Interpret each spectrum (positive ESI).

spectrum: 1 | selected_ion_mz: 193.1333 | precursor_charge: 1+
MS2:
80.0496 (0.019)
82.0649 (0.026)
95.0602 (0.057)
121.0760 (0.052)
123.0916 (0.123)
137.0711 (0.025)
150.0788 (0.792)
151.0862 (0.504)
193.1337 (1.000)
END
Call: C11H17N2O+; most likely C11H16N2O as [M+H]+. No structure assigned. Estimated probability 0.97. RT 4.8 min.
Possible structures for C11H16N2O [M+H]+ (probability): Le-pyrrolopyrazine B, CC(C)Cc1ncc2n(c1=O)CCC2: 50%; something else: 50%
Annotated peaks: m/z 95.0602 C5H7N2+; m/z 121.0760 C7H9N2+; m/z 123.0916 C7H11N2+; m/z 151.0862 C8H11N2O+; m/z 193.1337 C11H17N2O+ precursor

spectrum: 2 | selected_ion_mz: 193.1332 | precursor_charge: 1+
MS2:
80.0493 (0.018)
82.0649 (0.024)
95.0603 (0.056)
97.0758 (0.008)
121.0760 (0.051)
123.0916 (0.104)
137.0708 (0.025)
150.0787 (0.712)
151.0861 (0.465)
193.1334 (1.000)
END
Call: C11H17N2O+; most likely C11H16N2O as [M+H]+. No structure assigned. Estimated probability 0.97. RT 4.8 min.
Possible structures for C11H16N2O [M+H]+ (probability): Le-pyrrolopyrazine B, CC(C)Cc1ncc2n(c1=O)CCC2: 50%; something else: 50%
Annotated peaks: m/z 95.0603 C5H7N2+; m/z 121.0760 C7H9N2+; m/z 123.0916 C7H11N2+; m/z 151.0861 C8H11N2O+; m/z 193.1334 C11H17N2O+ precursor

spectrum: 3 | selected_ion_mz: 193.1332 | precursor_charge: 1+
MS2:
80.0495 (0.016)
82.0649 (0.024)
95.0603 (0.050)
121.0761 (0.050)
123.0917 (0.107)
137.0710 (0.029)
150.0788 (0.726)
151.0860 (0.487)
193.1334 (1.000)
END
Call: C11H17N2O+; most likely C11H16N2O as [M+H]+. No structure assigned. Estimated probability 0.97. RT 4.8 min.
Possible structures for C11H16N2O [M+H]+ (probability): Le-pyrrolopyrazine B, CC(C)Cc1ncc2n(c1=O)CCC2: 50%; something else: 50%
Annotated peaks: m/z 95.0603 C5H7N2+; m/z 121.0761 C7H9N2+; m/z 123.0917 C7H11N2+; m/z 137.0710 C7H9N2O+; m/z 151.0860 C8H11N2O+; m/z 193.1334 C11H17N2O+ precursor

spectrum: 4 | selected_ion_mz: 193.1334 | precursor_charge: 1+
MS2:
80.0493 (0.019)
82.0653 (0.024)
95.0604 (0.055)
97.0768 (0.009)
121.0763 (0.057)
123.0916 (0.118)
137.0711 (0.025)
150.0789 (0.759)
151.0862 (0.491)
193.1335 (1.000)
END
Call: C11H17N2O+; most likely C11H16N2O as [M+H]+. No structure assigned. Estimated probability 0.97. RT 5.0 min.
Possible structures for C11H16N2O [M+H]+ (probability): Le-pyrrolopyrazine B, CC(C)Cc1ncc2n(c1=O)CCC2: 50%; something else: 50%
Annotated peaks: m/z 95.0604 C5H7N2+; m/z 121.0763 C7H9N2+; m/z 123.0916 C7H11N2+; m/z 151.0862 C8H11N2O+; m/z 193.1335 C11H17N2O+ precursor

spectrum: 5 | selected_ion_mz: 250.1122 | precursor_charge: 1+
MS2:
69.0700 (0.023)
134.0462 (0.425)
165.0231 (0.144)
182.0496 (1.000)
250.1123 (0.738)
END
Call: C11H16N5S+; most likely C11H15N5S as [M+H]+. No structure assigned. Class: Imidazopyrimidines. Estimated probability 0.97. RT 7.1 min.
Possible structures for C11H15N5S [M+H]+ (probability): N-(3-methylbut-2-enyl)-2-methylsulfanyl-7H-purin-6-amine, CSc1nc(NCC=C(C)C)c2[nH]cnc2n1: 34%; something else: 66%
Annotated peaks: m/z 134.0462 C5H4N5+; m/z 165.0231 C6H5N4S+; m/z 182.0496 C6H8N5S+; m/z 250.1123 C11H16N5S+ precursor

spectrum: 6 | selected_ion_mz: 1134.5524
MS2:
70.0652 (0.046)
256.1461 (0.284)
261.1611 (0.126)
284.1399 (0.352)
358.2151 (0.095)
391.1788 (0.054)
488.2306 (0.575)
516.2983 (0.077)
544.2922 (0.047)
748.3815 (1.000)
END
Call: No confident match or formula. RT 9.1 min.

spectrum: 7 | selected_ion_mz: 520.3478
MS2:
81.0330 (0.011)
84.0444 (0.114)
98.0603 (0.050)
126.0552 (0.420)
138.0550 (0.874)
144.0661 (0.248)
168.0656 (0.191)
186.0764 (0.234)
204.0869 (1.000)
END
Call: No annotation. RT 11.3 min.

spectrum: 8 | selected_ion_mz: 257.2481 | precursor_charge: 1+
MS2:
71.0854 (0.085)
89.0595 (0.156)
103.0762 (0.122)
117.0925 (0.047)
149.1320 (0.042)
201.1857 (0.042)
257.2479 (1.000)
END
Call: C16H33O2+; most likely C16H32O2 as [M+H]+. No structure assigned. Class: Fatty Acyls. Estimated probability 0.99. RT 15.7 min.
Possible structures for C16H32O2 [M+H]+ (probability): Ethyl myristate, CCCCCCCCCCCCCC(=O)OCC: 29%; Methyl pentadecanoate, CCCCCCCCCCCCCCC(=O)OC: 9%; Palmitic acid, CCCCCCCCCCCCCCCC(=O)O: 4%; something else: 58%
Annotated peaks: m/z 71.0854 C5H11+; m/z 103.0762 C5H11O2+; m/z 117.0925 C6H13O2+; m/z 201.1857 C12H25O2+; m/z 257.2479 C16H33O2+ precursor

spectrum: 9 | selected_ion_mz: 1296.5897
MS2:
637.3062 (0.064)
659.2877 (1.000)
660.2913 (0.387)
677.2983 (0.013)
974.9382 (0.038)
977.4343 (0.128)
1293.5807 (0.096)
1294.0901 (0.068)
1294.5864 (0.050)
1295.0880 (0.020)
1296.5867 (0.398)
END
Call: No confident match or formula. RT 15.8 min.

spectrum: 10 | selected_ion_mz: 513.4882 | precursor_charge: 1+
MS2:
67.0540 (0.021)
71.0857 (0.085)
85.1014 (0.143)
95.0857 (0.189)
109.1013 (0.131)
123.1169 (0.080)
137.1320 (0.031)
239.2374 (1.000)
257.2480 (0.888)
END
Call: Ion formula C32H65O4+; adduct and structure open. Estimated probability 1.00. RT 15.9 min.
Annotated peaks: m/z 71.0857 C5H11+; m/z 85.1014 C6H13+; m/z 95.0857 C7H11+; m/z 109.1013 C8H13+; m/z 123.1169 C9H15+; m/z 239.2374 C16H31O+; m/z 257.2480 C16H33O2+

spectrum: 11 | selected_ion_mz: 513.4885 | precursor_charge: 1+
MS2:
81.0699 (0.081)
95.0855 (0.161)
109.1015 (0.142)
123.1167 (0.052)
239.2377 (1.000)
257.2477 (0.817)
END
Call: Ion formula C32H65O4+; adduct and structure open. Estimated probability 1.00. RT 15.9 min.
Annotated peaks: m/z 81.0699 C6H9+; m/z 95.0855 C7H11+; m/z 109.1015 C8H13+; m/z 123.1167 C9H15+; m/z 239.2377 C16H31O+; m/z 257.2477 C16H33O2+

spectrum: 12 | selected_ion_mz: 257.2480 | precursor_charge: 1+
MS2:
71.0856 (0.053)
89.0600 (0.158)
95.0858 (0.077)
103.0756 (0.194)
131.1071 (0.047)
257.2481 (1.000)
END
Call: Ion formula C16H33O2+; adduct and structure open. Possibly formed in the source. Estimated probability 1.00. RT 15.9 min.
Annotated peaks: m/z 71.0856 C5H11+; m/z 95.0858 C7H11+; m/z 103.0756 C5H11O2+; m/z 131.1071 C7H15O2+; m/z 257.2481 C16H33O2+ precursor

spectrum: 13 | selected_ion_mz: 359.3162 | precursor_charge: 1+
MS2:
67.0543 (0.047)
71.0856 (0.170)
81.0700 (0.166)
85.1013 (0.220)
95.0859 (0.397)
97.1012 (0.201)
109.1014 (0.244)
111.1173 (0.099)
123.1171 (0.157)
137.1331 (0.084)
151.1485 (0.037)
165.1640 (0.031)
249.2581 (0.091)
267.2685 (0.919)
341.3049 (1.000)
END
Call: C21H42O4, [M+H]+: MG 18:0 or an isomer (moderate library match). Branching and the place of the chain on the backbone are not determined. (monoacylglycerol). RT 16.3 min.
Annotated peaks: m/z 67.0543 C5H7+; m/z 71.0856 C5H11+; m/z 81.0700 C6H9+; m/z 85.1013 C6H13+; m/z 95.0859 C7H11+; m/z 97.1012 C7H13+; m/z 109.1014 C8H13+; m/z 111.1173 C8H15+; m/z 123.1171 C9H15+; m/z 137.1331 C10H17+; m/z 151.1485 C11H19+; m/z 165.1640 C12H21+; m/z 249.2581 C18H33+; m/z 267.2685 C18H35O+; m/z 341.3049 C21H41O3+

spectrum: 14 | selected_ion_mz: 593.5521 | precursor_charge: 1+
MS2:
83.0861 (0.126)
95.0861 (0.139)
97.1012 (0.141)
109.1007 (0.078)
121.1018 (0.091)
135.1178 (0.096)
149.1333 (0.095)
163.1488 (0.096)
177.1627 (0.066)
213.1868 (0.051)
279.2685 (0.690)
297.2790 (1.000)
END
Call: Ion formula C38H73O4+; adduct and structure open. Estimated probability 0.97. RT 17.1 min.
Annotated peaks: m/z 83.0861 C6H11+; m/z 95.0861 C7H11+; m/z 97.1012 C7H13+; m/z 109.1007 C8H13+; m/z 121.1018 C9H13+; m/z 135.1178 C10H15+; m/z 149.1333 C11H17+; m/z 163.1488 C12H19+; m/z 177.1627 C13H21+; m/z 213.1868 C13H25O2+; m/z 279.2685 C19H35O+; m/z 297.2790 C19H37O2+

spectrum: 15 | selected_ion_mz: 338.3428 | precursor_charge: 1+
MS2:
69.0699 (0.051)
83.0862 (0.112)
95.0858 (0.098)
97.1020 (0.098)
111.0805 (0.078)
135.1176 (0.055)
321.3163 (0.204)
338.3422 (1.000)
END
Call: Ion formula C22H44NO+; adduct and structure open. Estimated probability 1.00. RT 17.8 min.
Annotated peaks: m/z 69.0699 C5H9+; m/z 83.0862 C6H11+; m/z 95.0858 C7H11+; m/z 97.1020 C7H13+; m/z 111.0805 C7H11O+; m/z 135.1176 C10H15+; m/z 321.3163 C22H41O+; m/z 338.3422 C22H44NO+ precursor

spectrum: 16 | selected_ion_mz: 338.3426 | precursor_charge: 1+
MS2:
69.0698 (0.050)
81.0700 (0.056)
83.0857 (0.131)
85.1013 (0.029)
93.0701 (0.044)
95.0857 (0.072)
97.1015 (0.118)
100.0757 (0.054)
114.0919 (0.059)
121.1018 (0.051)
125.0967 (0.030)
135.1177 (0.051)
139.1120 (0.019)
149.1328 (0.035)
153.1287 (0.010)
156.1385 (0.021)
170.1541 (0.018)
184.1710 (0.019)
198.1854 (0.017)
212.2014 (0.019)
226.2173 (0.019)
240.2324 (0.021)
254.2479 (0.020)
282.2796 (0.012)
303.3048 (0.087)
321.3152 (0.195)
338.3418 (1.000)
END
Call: C22H44NO+; most likely C22H43NO as [M+H]+. No structure assigned. Class: Fatty Acyls. Estimated probability 0.96. RT 17.8 min.
Annotated peaks: m/z 69.0698 C5H9+; m/z 81.0700 C6H9+; m/z 83.0857 C6H11+; m/z 85.1013 C6H13+; m/z 93.0701 C7H9+; m/z 95.0857 C7H11+; m/z 97.1015 C7H13+; m/z 100.0757 C5H10NO+; m/z 114.0919 C6H12NO+; m/z 121.1018 C9H13+; m/z 125.0967 C8H13O+; m/z 135.1177 C10H15+; m/z 139.1120 C9H15O+; m/z 149.1328 C11H17+; m/z 153.1287 C10H17O+; m/z 156.1385 C9H18NO+; m/z 170.1541 C10H20NO+; m/z 184.1710 C11H22NO+; m/z 198.1854 C12H24NO+; m/z 212.2014 C13H26NO+; m/z 226.2173 C14H28NO+; m/z 240.2324 C15H30NO+; m/z 254.2479 C16H32NO+; m/z 282.2796 C18H36NO+; m/z 303.3048 C22H39+; m/z 321.3152 C22H41O+; m/z 338.3418 C22H44NO+ precursor

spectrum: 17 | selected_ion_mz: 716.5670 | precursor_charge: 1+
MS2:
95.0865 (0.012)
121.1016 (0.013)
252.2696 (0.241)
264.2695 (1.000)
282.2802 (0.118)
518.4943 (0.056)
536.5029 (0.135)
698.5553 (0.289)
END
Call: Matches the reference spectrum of HexCer 34:1;O3: C40H77NO9, ion [M+H]+. Belongs to hexosylceramide. RT 18.8 min.
Annotated peaks: m/z 252.2696 C17H34N+; m/z 264.2695 C18H34N+; m/z 282.2802 C18H36NO+; m/z 536.5029 C34H66NO3+; m/z 698.5553 C40H76NO8+

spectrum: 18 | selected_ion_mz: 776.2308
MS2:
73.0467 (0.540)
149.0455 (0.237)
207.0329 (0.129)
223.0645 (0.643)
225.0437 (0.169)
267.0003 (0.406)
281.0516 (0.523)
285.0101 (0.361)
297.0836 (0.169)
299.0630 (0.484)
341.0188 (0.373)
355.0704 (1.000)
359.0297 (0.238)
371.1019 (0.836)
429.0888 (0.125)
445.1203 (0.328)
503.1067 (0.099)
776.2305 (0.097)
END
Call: No annotation. RT 19.6 min.

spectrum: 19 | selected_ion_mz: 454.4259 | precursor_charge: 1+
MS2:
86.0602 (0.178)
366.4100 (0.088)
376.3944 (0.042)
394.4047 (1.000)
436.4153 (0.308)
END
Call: C28H56NO3+; most likely C28H55NO3 as [M+H]+. No structure assigned. Estimated probability 0.87. RT 19.7 min.
Possible structures for C28H55NO3 [M+H]+ (probability): CCCCCCCCCCCCCCCCCCCCCCCC(=O)C(CO)NC(C)=O (in silico): 12%; something else: 88%
Annotated peaks: m/z 86.0602 C4H8NO+; m/z 366.4100 C25H52N+; m/z 376.3944 C26H50N+; m/z 394.4047 C26H52NO+; m/z 436.4153 C28H54NO2+

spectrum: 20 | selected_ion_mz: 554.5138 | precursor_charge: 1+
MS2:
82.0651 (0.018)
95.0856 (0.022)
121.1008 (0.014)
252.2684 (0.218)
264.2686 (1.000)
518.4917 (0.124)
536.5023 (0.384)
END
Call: C34H68NO4+; most likely C34H67NO4 as [M+H]+. No structure assigned. Estimated probability 0.99. RT 20.4 min.
Annotated peaks: m/z 252.2684 C17H34N+; m/z 264.2686 C18H34N+; m/z 518.4917 C34H64NO2+; m/z 536.5023 C34H66NO3+

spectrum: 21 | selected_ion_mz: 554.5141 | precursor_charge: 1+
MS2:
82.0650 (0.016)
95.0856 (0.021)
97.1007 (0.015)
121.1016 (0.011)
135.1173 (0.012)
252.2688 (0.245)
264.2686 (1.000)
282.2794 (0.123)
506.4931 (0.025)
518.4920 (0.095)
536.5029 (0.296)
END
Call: C34H68NO4+; most likely C34H67NO4 as [M+H]+. No structure assigned. Estimated probability 0.97. RT 20.4 min.
Annotated peaks: m/z 252.2688 C17H34N+; m/z 264.2686 C18H34N+; m/z 282.2794 C18H36NO+; m/z 518.4920 C34H64NO2+; m/z 536.5029 C34H66NO3+

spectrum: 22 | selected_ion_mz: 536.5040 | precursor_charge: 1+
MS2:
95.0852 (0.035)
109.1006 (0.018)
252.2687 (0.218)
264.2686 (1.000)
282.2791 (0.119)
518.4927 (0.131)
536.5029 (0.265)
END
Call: ceramide; Cer 18:1;O2/16:1; C34H65NO3; [M+H]+. Possibly an in-source product of scan 20. RT 20.4 min.
Annotated peaks: m/z 252.2687 C17H34N+; m/z 264.2686 C18H34N+; m/z 282.2791 C18H36NO+; m/z 518.4927 C34H64NO2+; m/z 536.5029 C34H66NO3+ precursor

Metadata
Source: Burkholderia cenocepacia
MS platform: impact II
Run details: time: 48 h; extract: ethyl acetate liquid-liquid; strain: K56-2; treatment: vehicle (DMSO); medium: SCFM2
Project: Burkholderia trimethoprim SCFM2vsLB
MassIVE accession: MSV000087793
